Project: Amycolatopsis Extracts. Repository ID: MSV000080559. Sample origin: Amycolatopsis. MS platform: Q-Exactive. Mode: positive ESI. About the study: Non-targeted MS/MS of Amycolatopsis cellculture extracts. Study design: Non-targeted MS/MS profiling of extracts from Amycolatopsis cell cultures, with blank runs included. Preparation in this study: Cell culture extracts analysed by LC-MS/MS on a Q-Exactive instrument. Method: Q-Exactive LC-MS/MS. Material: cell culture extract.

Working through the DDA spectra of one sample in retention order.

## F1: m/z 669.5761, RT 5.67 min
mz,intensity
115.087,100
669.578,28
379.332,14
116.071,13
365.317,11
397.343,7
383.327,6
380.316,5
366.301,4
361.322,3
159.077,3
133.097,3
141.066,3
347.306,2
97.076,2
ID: Ion C39H77N2O6+, likely [M+H]+ of C39H76N2O6; structure open.
Candidates for C39H76N2O6 [M+H]+, with the chance of each: CCCCCCCCCCCCCCCC(CC(=O)NC(CCCN)C(=O)O)OC(=O)CC(O)CCCCCCCCCCCCC (in silico), p=0.06 | CC(C)CCCCCCCCCCCC(O)CC(=O)OC(CCCCCCCCCCCC(C)C)CC(=O)NC(CCCN)C(=O)O (in silico), p=0.04 | not listed, p=0.90
Peaks: 669.578 = precursor | 397.343 = C23H45N2O3+ | 383.327 = C22H43N2O3+ | 380.316 = C23H42NO3+ | 379.332 = C23H43N2O2+ | 366.301 = C22H40NO3+ | 365.317 = C22H41N2O2+ | 116.071 = C5H10NO2+ | 115.087 = C5H11N2O+

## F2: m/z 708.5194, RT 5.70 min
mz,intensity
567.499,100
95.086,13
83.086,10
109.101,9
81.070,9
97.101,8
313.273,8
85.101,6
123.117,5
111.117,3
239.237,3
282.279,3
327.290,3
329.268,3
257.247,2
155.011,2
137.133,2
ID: Ion formula C37H75NO9P+; adduct and structure open. Class: Glycerophospholipids.
Peaks: 567.499 = C35H67O5+ loss of C2H8NO4P | 313.273 = C19H37O3+ | 123.117 = C9H15+ | 109.101 = C8H13+ | 97.101 = C7H13+ | 95.086 = C7H11+ | 85.101 = C6H13+ | 83.086 = C6H11+ | 81.070 = C6H9+

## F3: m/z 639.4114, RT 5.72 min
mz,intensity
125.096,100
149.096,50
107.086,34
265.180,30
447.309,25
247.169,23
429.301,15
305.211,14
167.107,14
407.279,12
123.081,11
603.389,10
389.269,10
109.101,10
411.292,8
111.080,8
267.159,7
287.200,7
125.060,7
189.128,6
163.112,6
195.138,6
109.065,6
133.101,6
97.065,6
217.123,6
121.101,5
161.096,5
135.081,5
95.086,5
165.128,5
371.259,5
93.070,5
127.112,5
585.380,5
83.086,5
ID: Ion formula C35H59O10+; adduct and structure open. Class: Fatty Acyls.
Peaks: 603.389 = C35H55O8+ loss of 2 H2O | 585.380 = C35H53O7+ loss of 3 H2O | 447.309 = C27H43O5+ loss of C8H16O5 | 429.301 = C27H41O4+ | 407.279 = C24H39O5+ | 389.269 = C24H37O4+ | 371.259 = C24H35O3+ | 305.211 = C19H29O3+ | 287.200 = C19H27O2+ | 267.159 = C15H23O4+ | 265.180 = C16H25O3+ | 247.169 = C16H23O2+ | 217.123 = C14H17O2+ | 195.138 = C12H19O2+ | 189.128 = C13H17O+ | 167.107 = C10H15O2+ | 165.128 = C11H17O+ | 163.112 = C11H15O+ | 161.096 = C11H13O+ | 149.096 = C10H13O+ | 135.081 = C9H11O+ | 133.101 = C10H13+ | 127.112 = C8H15O+ | 125.096 = C8H13O+ | 125.060 = C7H9O2+ | 123.081 = C8H11O+ | 121.101 = C9H13+ | 111.080 = C7H11O+ | 109.101 = C8H13+ | 109.065 = C7H9O+ | 107.086 = C8H11+ | 97.065 = C6H9O+ | 95.086 = C7H11+ | 93.070 = C7H9+ | 83.086 = C6H11+

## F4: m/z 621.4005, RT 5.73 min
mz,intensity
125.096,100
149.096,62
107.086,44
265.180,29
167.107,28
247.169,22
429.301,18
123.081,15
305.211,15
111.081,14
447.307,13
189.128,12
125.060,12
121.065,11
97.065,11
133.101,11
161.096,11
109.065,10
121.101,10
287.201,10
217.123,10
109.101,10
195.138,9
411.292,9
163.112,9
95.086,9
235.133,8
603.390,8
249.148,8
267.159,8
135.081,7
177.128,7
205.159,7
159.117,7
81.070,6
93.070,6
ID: Ion formula C35H57O9+; adduct and structure open.
Peaks: 603.390 = C35H55O8+ loss of H2O | 429.301 = C27H41O4+ loss of C8H16O5 | 411.292 = C27H39O3+ | 305.211 = C19H29O3+ | 287.201 = C19H27O2+ | 267.159 = C15H23O4+ | 265.180 = C16H25O3+ | 249.148 = C15H21O3+ | 247.169 = C16H23O2+ | 235.133 = C14H19O3+ | 217.123 = C14H17O2+ | 205.159 = C14H21O+ | 195.138 = C12H19O2+ | 189.128 = C13H17O+ | 177.128 = C12H17O+ | 167.107 = C10H15O2+ | 163.112 = C11H15O+ | 161.096 = C11H13O+ | 159.117 = C12H15+ | 149.096 = C10H13O+ | 135.081 = C9H11O+ | 133.101 = C10H13+ | 125.096 = C8H13O+ | 125.060 = C7H9O2+ | 123.081 = C8H11O+ | 121.101 = C9H13+ | 121.065 = C8H9O+ | 111.081 = C7H11O+ | 109.101 = C8H13+ | 109.065 = C7H9O+ | 107.086 = C8H11+ | 97.065 = C6H9O+ | 95.086 = C7H11+ | 93.070 = C7H9+ | 81.070 = C6H9+

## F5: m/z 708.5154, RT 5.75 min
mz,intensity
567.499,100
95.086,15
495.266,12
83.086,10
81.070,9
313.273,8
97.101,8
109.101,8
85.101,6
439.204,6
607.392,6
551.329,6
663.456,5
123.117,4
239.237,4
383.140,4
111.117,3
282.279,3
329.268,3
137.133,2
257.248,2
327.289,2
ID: Ion formula C37H75NO9P+; adduct and structure open. Class: Glycerophospholipids.
Peaks: 567.499 = C35H67O5+ loss of C2H8NO4P | 313.273 = C19H37O3+ | 123.117 = C9H15+ | 109.101 = C8H13+ | 97.101 = C7H13+ | 95.086 = C7H11+ | 85.101 = C6H13+ | 83.086 = C6H11+ | 81.070 = C6H9+

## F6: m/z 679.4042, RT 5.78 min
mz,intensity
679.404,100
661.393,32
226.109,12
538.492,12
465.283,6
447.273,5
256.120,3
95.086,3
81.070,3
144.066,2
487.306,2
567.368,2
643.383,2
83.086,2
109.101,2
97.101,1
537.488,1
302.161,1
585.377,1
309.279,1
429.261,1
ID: Ion C35H60NaO11+, likely [M+Na]+ of C35H60O11; structure open. Class: Fatty Acyls. This ion alone may not settle the call.
Peaks: 679.404 = precursor | 661.393 = C35H58NaO10+ loss of H2O | 487.306 = C27H44NaO6+ loss of C8H16O5 | 109.101 = C8H13+ | 97.101 = C7H13+ | 95.086 = C7H11+ | 83.086 = C6H11+ | 81.070 = C6H9+

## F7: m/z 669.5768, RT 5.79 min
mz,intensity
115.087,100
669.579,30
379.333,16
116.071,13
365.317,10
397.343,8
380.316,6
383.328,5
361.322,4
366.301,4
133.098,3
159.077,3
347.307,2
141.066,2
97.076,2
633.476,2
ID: Ion C39H77N2O6+, likely [M+H]+ of C39H76N2O6; structure open. Class: Carboxylic acids and derivatives.
Candidates for C39H76N2O6 [M+H]+, with the chance of each: CCCCCCCCCCCCCCCC(CC(=O)NC(CCCN)C(=O)O)OC(=O)CC(O)CCCCCCCCCCCCC (in silico), p=0.06 | CC(C)CCCCCCCCCCCC(O)CC(=O)OC(CCCCCCCCCCCC(C)C)CC(=O)NC(CCCN)C(=O)O (in silico), p=0.04 | not listed, p=0.90
Peaks: 669.579 = precursor | 397.343 = C23H45N2O3+ | 383.328 = C22H43N2O3+ | 380.316 = C23H42NO3+ | 379.333 = C23H43N2O2+ | 365.317 = C22H41N2O2+ | 361.322 = C23H41N2O+ | 116.071 = C5H10NO2+ | 115.087 = C5H11N2O+

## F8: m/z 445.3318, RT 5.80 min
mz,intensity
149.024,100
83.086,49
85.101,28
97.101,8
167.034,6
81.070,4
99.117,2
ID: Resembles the [M+H]+ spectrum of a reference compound (CC(CC(=O)OCC=CCO)C1CCC2C3CCC4CC(O)CCC4(C)C3CCC12C, m/z 433.3312); the precursor differs by +C. Formula C28H44O4, [M+H]+.
Peaks: 167.034 = C8H7O4+ | 149.024 = C8H5O3+ | 99.117 = C7H15+ | 97.101 = C7H13+ | 85.101 = C6H13+ | 83.086 = C6H11+

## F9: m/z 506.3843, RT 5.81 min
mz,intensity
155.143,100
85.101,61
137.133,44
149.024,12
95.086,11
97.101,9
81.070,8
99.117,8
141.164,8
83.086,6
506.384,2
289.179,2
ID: Ion C30H52NO5+, likely [M+NH4]+ of C30H48O5; structure open.
Peaks: 506.384 = precursor | 155.143 = C10H19O+ | 149.024 = C8H5O3+ | 141.164 = C10H21+ | 137.133 = C10H17+ | 99.117 = C7H15+ | 97.101 = C7H13+ | 95.086 = C7H11+ | 85.101 = C6H13+ | 83.086 = C6H11+ | 81.070 = C6H9+

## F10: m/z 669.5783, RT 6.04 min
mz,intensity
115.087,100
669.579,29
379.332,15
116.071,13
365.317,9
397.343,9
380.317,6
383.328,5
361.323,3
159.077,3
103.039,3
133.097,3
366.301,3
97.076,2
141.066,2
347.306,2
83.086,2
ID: Ion C39H77N2O6+, likely [M+H]+ of C39H76N2O6; structure open.
Candidates for C39H76N2O6 [M+H]+, with the chance of each: CCCCCCCCCCCCCCCC(CC(=O)NC(CCCN)C(=O)O)OC(=O)CC(O)CCCCCCCCCCCCC (in silico), p=0.06 | CC(C)CCCCCCCCCCCC(O)CC(=O)OC(CCCCCCCCCCCC(C)C)CC(=O)NC(CCCN)C(=O)O (in silico), p=0.04 | not listed, p=0.90
Peaks: 669.579 = precursor | 397.343 = C23H45N2O3+ | 383.328 = C22H43N2O3+ | 380.317 = C23H42NO3+ | 379.332 = C23H43N2O2+ | 365.317 = C22H41N2O2+ | 116.071 = C5H10NO2+ | 115.087 = C5H11N2O+

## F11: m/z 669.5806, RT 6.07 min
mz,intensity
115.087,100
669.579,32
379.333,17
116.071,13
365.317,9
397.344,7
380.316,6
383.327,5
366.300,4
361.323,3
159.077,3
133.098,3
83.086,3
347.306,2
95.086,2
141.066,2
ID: Ion C39H77N2O6+, likely [M+H]+ of C39H76N2O6; structure open. Class: Carboxylic acids and derivatives.
Candidates for C39H76N2O6 [M+H]+, with the chance of each: CCCCCCCCCCCCCCCC(CC(=O)NC(CCCN)C(=O)O)OC(=O)CC(O)CCCCCCCCCCCCC (in silico), p=0.06 | CC(C)CCCCCCCCCCCC(O)CC(=O)OC(CCCCCCCCCCCC(C)C)CC(=O)NC(CCCN)C(=O)O (in silico), p=0.04 | not listed, p=0.90
Peaks: 669.579 = precursor | 397.344 = C23H45N2O3+ | 383.327 = C22H43N2O3+ | 380.316 = C23H42NO3+ | 379.333 = C23H43N2O2+ | 365.317 = C22H41N2O2+ | 116.071 = C5H10NO2+ | 115.087 = C5H11N2O+

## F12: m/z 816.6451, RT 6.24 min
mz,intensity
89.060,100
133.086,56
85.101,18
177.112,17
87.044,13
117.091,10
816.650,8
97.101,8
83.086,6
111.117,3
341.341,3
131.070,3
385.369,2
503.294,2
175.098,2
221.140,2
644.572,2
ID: Ion C42H90NO13+, likely [M+NH4]+ of C42H86O13; structure open. Class: Organooxygen compounds.
Candidates for C42H86O13 [M+NH4]+, with the chance of each: CCCCCCCCCCCCCCCCCCOCCOCCOCCOCCOCCOCCOCCOCCOCCOCCOCCOCCO, p=0.30 | not listed, p=0.70
Peaks: 816.650 = precursor | 177.112 = C8H17O4+ | 133.086 = C6H13O3+ | 117.091 = C6H13O2+ | 97.101 = C7H13+ | 89.060 = C4H9O2+ | 87.044 = C4H7O2+ | 85.101 = C6H13+ | 83.086 = C6H11+

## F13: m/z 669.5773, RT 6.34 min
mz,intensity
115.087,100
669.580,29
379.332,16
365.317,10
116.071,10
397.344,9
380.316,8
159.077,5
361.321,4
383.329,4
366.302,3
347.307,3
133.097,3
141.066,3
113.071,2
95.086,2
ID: Ion C39H77N2O6+, likely [M+H]+ of C39H76N2O6; structure open.
Candidates for C39H76N2O6 [M+H]+, with the chance of each: CCCCCCCCCCCCCCCC(CC(=O)NC(CCCN)C(=O)O)OC(=O)CC(O)CCCCCCCCCCCCC (in silico), p=0.06 | CC(C)CCCCCCCCCCCC(O)CC(=O)OC(CCCCCCCCCCCC(C)C)CC(=O)NC(CCCN)C(=O)O (in silico), p=0.04 | not listed, p=0.90
Peaks: 669.580 = precursor | 397.344 = C23H45N2O3+ | 383.329 = C22H43N2O3+ | 380.316 = C23H42NO3+ | 379.332 = C23H43N2O2+ | 365.317 = C22H41N2O2+ | 361.321 = C23H41N2O+ | 159.077 = C6H11N2O3+ | 116.071 = C5H10NO2+ | 115.087 = C5H11N2O+

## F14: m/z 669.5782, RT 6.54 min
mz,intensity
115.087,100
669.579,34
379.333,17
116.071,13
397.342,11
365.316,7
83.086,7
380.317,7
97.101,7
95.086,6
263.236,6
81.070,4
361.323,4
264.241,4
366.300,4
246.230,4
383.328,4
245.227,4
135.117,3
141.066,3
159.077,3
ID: Ion C39H77N2O6+, likely [M+H]+ of C39H76N2O6; structure open. Class: Carboxylic acids and derivatives.
Candidates for C39H76N2O6 [M+H]+, with the chance of each: CCCCCCCCCCCCCCCC(CC(=O)NC(CCCN)C(=O)O)OC(=O)CC(O)CCCCCCCCCCCCC (in silico), p=0.06 | CC(C)CCCCCCCCCCCC(O)CC(=O)OC(CCCCCCCCCCCC(C)C)CC(=O)NC(CCCN)C(=O)O (in silico), p=0.04 | not listed, p=0.90
Peaks: 669.579 = precursor | 397.342 = C23H45N2O3+ | 380.317 = C23H42NO3+ | 379.333 = C23H43N2O2+ | 365.316 = C22H41N2O2+ | 361.323 = C23H41N2O+ | 263.236 = C18H31O+ | 116.071 = C5H10NO2+ | 115.087 = C5H11N2O+ | 97.101 = C7H13+ | 95.086 = C7H11+ | 83.086 = C6H11+ | 81.070 = C6H9+

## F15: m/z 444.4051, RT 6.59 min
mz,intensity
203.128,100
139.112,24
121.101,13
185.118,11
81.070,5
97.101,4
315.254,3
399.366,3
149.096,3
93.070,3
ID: Ion formula C26H54NO4+; adduct and structure open. Class: Fatty Acyls.
Peaks: 203.128 = C10H19O4+ | 185.118 = C10H17O3+ | 139.112 = C9H15O+ | 121.101 = C9H13+ | 81.070 = C6H9+

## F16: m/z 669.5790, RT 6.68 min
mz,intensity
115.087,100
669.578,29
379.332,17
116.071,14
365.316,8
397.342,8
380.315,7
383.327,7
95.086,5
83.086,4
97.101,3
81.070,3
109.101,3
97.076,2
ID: Ion C39H77N2O6+, likely [M+H]+ of C39H76N2O6; structure open. Class: Carboxylic acids and derivatives.
Candidates for C39H76N2O6 [M+H]+, with the chance of each: CCCCCCCCCCCCCCCC(CC(=O)NC(CCCN)C(=O)O)OC(=O)CC(O)CCCCCCCCCCCCC (in silico), p=0.06 | CC(C)CCCCCCCCCCCC(O)CC(=O)OC(CCCCCCCCCCCC(C)C)CC(=O)NC(CCCN)C(=O)O (in silico), p=0.04 | not listed, p=0.90
Peaks: 669.578 = precursor | 397.342 = C23H45N2O3+ | 383.327 = C22H43N2O3+ | 380.315 = C23H42NO3+ | 379.332 = C23H43N2O2+ | 365.316 = C22H41N2O2+ | 116.071 = C5H10NO2+ | 115.087 = C5H11N2O+ | 95.086 = C7H11+ | 83.086 = C6H11+

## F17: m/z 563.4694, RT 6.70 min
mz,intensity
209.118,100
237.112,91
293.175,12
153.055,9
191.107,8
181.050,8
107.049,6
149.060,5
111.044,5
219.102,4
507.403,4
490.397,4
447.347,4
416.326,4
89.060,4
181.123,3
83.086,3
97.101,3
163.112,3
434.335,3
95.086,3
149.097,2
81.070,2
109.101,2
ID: Ion C35H63O5+, likely [M+H]+ of C35H62O5; structure open.
Peaks: 507.403 = C31H55O5+ loss of C4H8 | 293.175 = C17H25O4+ | 237.112 = C13H17O4+ | 219.102 = C13H15O3+ | 209.118 = C12H17O3+ | 191.107 = C12H15O2+ | 181.050 = C9H9O4+ | 153.055 = C8H9O3+ | 149.060 = C9H9O2+ | 111.044 = C6H7O2+ | 107.049 = C7H7O+

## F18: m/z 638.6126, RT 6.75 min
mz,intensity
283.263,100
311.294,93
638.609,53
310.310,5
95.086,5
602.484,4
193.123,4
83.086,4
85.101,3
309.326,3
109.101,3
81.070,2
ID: Ion formula C40H80NO4+; adduct and structure open.
Peaks: 638.609 = precursor | 311.294 = C20H39O2+ | 310.310 = C20H40NO+ | 283.263 = C18H35O2+ | 95.086 = C7H11+
